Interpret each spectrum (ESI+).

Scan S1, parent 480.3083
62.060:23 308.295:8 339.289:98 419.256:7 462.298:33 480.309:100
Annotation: Level 3: LPE 18:1 | C23H46NO7P | [M+H]+.
Fragment ions: 62.060 C2H8NO+ | 308.295 C20H38NO+ | 339.289 C21H39O3+ | 419.256 C21H40O6P+ (loss of C2H7NO) | 462.298 C23H45NO6P+ (loss of H2O) | 480.309 C23H47NO7P+ precursor

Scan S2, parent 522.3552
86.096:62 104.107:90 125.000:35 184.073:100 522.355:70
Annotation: The ion is C26H53NO7P+. Likely class: Glycerophospholipids.
Fragment ions: 86.096 C5H12N+ | 104.107 C5H14NO+ | 125.000 C2H6O4P+ | 184.073 C5H15NO4P+ | 522.355 C26H53NO7P+ precursor

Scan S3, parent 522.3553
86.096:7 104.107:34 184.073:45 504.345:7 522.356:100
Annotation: The ion is C26H53NO7P+. Likely class: Glycerophospholipids.
Fragment ions: 86.096 C5H12N+ | 104.107 C5H14NO+ | 184.073 C5H15NO4P+ | 504.345 C26H51NO6P+ (loss of H2O) | 522.356 C26H53NO7P+ precursor

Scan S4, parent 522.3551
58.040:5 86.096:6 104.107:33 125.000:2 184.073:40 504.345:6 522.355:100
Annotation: LPC 18:1, C26H52NO7P, [M+H]+; lysophosphatidylcholine by its class-specific fragments. The chain is known only by its carbons and double bonds.
Fragment ions: 86.096 C5H12N+ | 104.107 C5H14NO+ | 125.000 C2H6O4P+ | 184.073 C5H15NO4P+ | 504.345 C26H51NO6P+ (loss of H2O) | 522.355 C26H53NO7P+ precursor

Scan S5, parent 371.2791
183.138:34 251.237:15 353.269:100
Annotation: The ion is C21H39O5+.
Fragment ions: 183.138 C11H19O2+ | 251.237 C17H31O+ | 353.269 C21H37O4+ (loss of H2O)

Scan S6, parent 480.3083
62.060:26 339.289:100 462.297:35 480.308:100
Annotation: Ion C23H47NO7P+, likely [M+H]+ of C23H46NO7P; structure open. Likely class: Glycerophospholipids.
Fragment ions: 62.060 C2H8NO+ | 339.289 C21H39O3+ | 462.297 C23H45NO6P+ (loss of H2O) | 480.308 C23H47NO7P+ precursor

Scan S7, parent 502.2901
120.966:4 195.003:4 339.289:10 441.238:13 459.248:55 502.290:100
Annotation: C23H46NO7P, seen as [M+Na]+: LPE 18:1. The chain is known only by its carbons and double bonds. Compound class: lysophosphatidylethanolamine. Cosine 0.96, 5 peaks.
Fragment ions: 195.003 C3H9NaO6P+ | 339.289 C21H39O3+ | 441.238 C21H39NaO6P+ (loss of C2H7NO) | 459.248 C21H41NaO7P+ (loss of C2H5N) | 502.290 C23H46NNaO7P+ precursor

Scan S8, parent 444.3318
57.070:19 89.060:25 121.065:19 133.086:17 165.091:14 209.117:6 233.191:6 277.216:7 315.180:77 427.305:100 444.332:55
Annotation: The ion is C24H46NO6+. Likely class: Benzene and substituted derivatives.
Fragment ions: 57.070 C4H9+ | 121.065 C8H9O+ | 165.091 C10H13O2+ | 209.117 C12H17O3+ | 233.191 C16H25O+ | 315.180 C16H27O6+ | 427.305 C24H43O6+ (loss of NH3) | 444.332 C24H46NO6+ precursor

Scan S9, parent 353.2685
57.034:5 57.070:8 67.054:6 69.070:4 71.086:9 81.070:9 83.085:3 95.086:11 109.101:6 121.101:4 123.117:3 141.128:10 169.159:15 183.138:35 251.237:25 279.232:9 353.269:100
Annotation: Tentative composition C21H37O4+.
Fragment ions: 57.034 C3H5O+ | 57.070 C4H9+ | 67.054 C5H7+ | 69.070 C5H9+ | 71.086 C5H11+ | 81.070 C6H9+ | 83.085 C6H11+ | 95.086 C7H11+ | 109.101 C8H13+ | 121.101 C9H13+ | 123.117 C9H15+ | 141.128 C9H17O+ | 169.159 C11H21O+ | 183.138 C11H19O2+ | 251.237 C17H31O+ | 279.232 C18H31O2+ (loss of C3H6O2) | 353.269 C21H37O4+ precursor

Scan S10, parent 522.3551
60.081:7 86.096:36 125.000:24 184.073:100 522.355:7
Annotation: [M+H]+ of LPC 18:1, C26H52NO7P (rule-based lipid annotation). The chain is known only by its carbons and double bonds.
Fragment ions: 60.081 C3H10N+ | 86.096 C5H12N+ | 125.000 C2H6O4P+ | 184.073 C5H15NO4P+ | 522.355 C26H53NO7P+ precursor

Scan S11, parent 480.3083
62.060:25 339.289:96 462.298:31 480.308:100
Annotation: Ion C23H47NO7P+, likely [M+H]+ of C23H46NO7P; structure open. Likely class: Glycerophospholipids.
Fragment ions: 62.060 C2H8NO+ | 339.289 C21H39O3+ | 462.298 C23H45NO6P+ (loss of H2O) | 480.308 C23H47NO7P+ precursor

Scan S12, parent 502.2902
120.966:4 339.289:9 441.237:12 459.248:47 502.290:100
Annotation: Ion C23H46NNaO7P+, likely [M+Na]+ of C23H46NO7P; structure open. Likely class: Glycerophospholipids.
Fragment ions: 339.289 C21H39O3+ | 441.237 C21H39NaO6P+ (loss of C2H7NO) | 459.248 C21H41NaO7P+ (loss of C2H5N) | 502.290 C23H46NNaO7P+ precursor

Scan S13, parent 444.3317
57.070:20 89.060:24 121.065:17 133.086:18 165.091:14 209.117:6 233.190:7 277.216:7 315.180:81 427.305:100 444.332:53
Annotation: The ion is C24H46NO6+. Likely class: Benzene and substituted derivatives.
Fragment ions: 57.070 C4H9+ | 121.065 C8H9O+ | 165.091 C10H13O2+ | 209.117 C12H17O3+ | 233.190 C16H25O+ | 315.180 C16H27O6+ | 427.305 C24H43O6+ (loss of NH3) | 444.332 C24H46NO6+ precursor

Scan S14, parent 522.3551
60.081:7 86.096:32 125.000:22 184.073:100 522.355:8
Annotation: Lipid: LPC 18:1 (C26H52NO7P, [M+H]+).
Fragment ions: 60.081 C3H10N+ | 86.096 C5H12N+ | 125.000 C2H6O4P+ | 184.073 C5H15NO4P+ | 522.355 C26H53NO7P+ precursor

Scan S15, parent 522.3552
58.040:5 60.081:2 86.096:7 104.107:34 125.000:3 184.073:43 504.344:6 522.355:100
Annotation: Lipid: LPC 18:1 (C26H52NO7P, [M+H]+). Double-bond position and branching are not determined.
Fragment ions: 60.081 C3H10N+ | 86.096 C5H12N+ | 104.107 C5H14NO+ | 125.000 C2H6O4P+ | 184.073 C5H15NO4P+ | 504.344 C26H51NO6P+ (loss of H2O) | 522.355 C26H53NO7P+ precursor

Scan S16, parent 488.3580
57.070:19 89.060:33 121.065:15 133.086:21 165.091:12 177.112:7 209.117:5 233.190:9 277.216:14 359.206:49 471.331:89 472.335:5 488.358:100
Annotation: The ion is C26H50NO7+. Likely class: Benzene and substituted derivatives.
Fragment ions: 57.070 C4H9+ | 121.065 C8H9O+ | 165.091 C10H13O2+ | 209.117 C12H17O3+ | 233.190 C16H25O+ | 359.206 C18H31O7+ | 471.331 C26H47O7+ (loss of NH3) | 488.358 C26H50NO7+ precursor

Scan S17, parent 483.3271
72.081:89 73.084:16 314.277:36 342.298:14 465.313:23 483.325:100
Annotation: Unknown.

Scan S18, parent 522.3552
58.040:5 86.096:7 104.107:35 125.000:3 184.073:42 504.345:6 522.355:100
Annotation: [M+H]+ of LPC 18:1, C26H52NO7P (rule-based lipid annotation).
Fragment ions: 86.096 C5H12N+ | 104.107 C5H14NO+ | 125.000 C2H6O4P+ | 184.073 C5H15NO4P+ | 504.345 C26H51NO6P+ (loss of H2O) | 522.355 C26H53NO7P+ precursor

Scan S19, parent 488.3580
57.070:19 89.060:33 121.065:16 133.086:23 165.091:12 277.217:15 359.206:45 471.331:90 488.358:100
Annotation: The ion is C26H50NO7+. Likely class: Benzene and substituted derivatives.
Fragment ions: 57.070 C4H9+ | 121.065 C8H9O+ | 165.091 C10H13O2+ | 359.206 C18H31O7+ | 471.331 C26H47O7+ (loss of NH3) | 488.358 C26H50NO7+ precursor

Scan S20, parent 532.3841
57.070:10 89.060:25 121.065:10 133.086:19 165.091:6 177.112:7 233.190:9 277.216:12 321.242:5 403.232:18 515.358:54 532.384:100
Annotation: The ion is C28H54NO8+. Likely class: Benzene and substituted derivatives.
Fragment ions: 57.070 C4H9+ | 121.065 C8H9O+ | 165.091 C10H13O2+ | 233.190 C16H25O+ | 277.216 C18H29O2+ | 403.232 C20H35O8+ | 515.358 C28H51O8+ (loss of NH3) | 532.384 C28H54NO8+ precursor

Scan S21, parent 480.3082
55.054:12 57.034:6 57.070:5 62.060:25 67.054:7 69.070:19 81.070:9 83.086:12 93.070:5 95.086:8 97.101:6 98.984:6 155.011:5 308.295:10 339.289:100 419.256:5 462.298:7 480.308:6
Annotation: Fragments are those of a lysophosphatidylethanolamine. Mass fits LPE 18:1, C23H46NO7P, as [M+H]+. Double-bond position and branching are not determined.
Fragment ions: 55.054 C4H7+ | 57.034 C3H5O+ | 57.070 C4H9+ | 62.060 C2H8NO+ | 67.054 C5H7+ | 69.070 C5H9+ | 81.070 C6H9+ | 83.086 C6H11+ | 93.070 C7H9+ | 95.086 C7H11+ | 97.101 C7H13+ | 98.984 H4O4P+ | 155.011 C3H8O5P+ | 308.295 C20H38NO+ | 339.289 C21H39O3+ | 419.256 C21H40O6P+ (loss of C2H7NO) | 462.298 C23H45NO6P+ (loss of H2O) | 480.308 C23H47NO7P+ precursor

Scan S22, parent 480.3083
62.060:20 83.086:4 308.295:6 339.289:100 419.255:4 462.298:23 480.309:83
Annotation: lysophosphatidylethanolamine; LPE 18:1; C23H46NO7P; [M+H]+.
Fragment ions: 62.060 C2H8NO+ | 83.086 C6H11+ | 308.295 C20H38NO+ | 339.289 C21H39O3+ | 419.255 C21H40O6P+ (loss of C2H7NO) | 462.298 C23H45NO6P+ (loss of H2O) | 480.309 C23H47NO7P+ precursor

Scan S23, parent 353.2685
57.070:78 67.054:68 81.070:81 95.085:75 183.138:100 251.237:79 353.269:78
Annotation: Tentative composition C21H37O4+.
Fragment ions: 57.070 C4H9+ | 67.054 C5H7+ | 81.070 C6H9+ | 95.085 C7H11+ | 183.138 C11H19O2+ | 251.237 C17H31O+ | 353.269 C21H37O4+ precursor

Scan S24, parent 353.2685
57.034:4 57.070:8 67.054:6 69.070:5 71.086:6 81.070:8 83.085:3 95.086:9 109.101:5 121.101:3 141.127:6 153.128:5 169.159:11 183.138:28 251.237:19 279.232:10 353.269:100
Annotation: Tentative composition C21H37O4+.
Fragment ions: 57.034 C3H5O+ | 57.070 C4H9+ | 67.054 C5H7+ | 69.070 C5H9+ | 71.086 C5H11+ | 81.070 C6H9+ | 83.085 C6H11+ | 95.086 C7H11+ | 109.101 C8H13+ | 121.101 C9H13+ | 141.127 C9H17O+ | 153.128 C10H17O+ | 169.159 C11H21O+ | 183.138 C11H19O2+ | 251.237 C17H31O+ | 279.232 C18H31O2+ (loss of C3H6O2) | 353.269 C21H37O4+ precursor

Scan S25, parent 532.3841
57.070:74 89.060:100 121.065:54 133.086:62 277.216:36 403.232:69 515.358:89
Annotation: The ion is C28H54NO8+. Likely class: Benzene and substituted derivatives.
Fragment ions: 57.070 C4H9+ | 121.065 C8H9O+ | 277.216 C18H29O2+ | 403.232 C20H35O8+ | 515.358 C28H51O8+ (loss of NH3)

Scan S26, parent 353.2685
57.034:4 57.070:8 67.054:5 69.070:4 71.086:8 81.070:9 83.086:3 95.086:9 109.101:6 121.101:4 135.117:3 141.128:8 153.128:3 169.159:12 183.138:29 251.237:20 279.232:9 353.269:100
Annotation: Tentative composition C21H37O4+.
Fragment ions: 57.034 C3H5O+ | 57.070 C4H9+ | 67.054 C5H7+ | 69.070 C5H9+ | 71.086 C5H11+ | 81.070 C6H9+ | 83.086 C6H11+ | 95.086 C7H11+ | 109.101 C8H13+ | 121.101 C9H13+ | 135.117 C10H15+ | 141.128 C9H17O+ | 153.128 C10H17O+ | 169.159 C11H21O+ | 183.138 C11H19O2+ | 251.237 C17H31O+ | 279.232 C18H31O2+ (loss of C3H6O2) | 353.269 C21H37O4+ precursor

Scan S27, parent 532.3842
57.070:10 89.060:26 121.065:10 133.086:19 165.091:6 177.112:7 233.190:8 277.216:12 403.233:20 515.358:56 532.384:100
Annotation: The ion is C28H54NO8+. Likely class: Benzene and substituted derivatives.
Fragment ions: 57.070 C4H9+ | 121.065 C8H9O+ | 165.091 C10H13O2+ | 233.190 C16H25O+ | 277.216 C18H29O2+ | 403.233 C20H35O8+ | 515.358 C28H51O8+ (loss of NH3) | 532.384 C28H54NO8+ precursor

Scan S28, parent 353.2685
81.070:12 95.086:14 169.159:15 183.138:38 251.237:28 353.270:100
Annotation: Tentative composition C21H37O4+.
Fragment ions: 81.070 C6H9+ | 95.086 C7H11+ | 169.159 C11H21O+ | 183.138 C11H19O2+ | 251.237 C17H31O+ | 353.270 C21H37O4+ precursor

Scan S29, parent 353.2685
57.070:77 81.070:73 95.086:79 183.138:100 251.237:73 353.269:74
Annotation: Tentative composition C21H37O4+.
Fragment ions: 57.070 C4H9+ | 81.070 C6H9+ | 95.086 C7H11+ | 183.138 C11H19O2+ | 251.237 C17H31O+ | 353.269 C21H37O4+ precursor
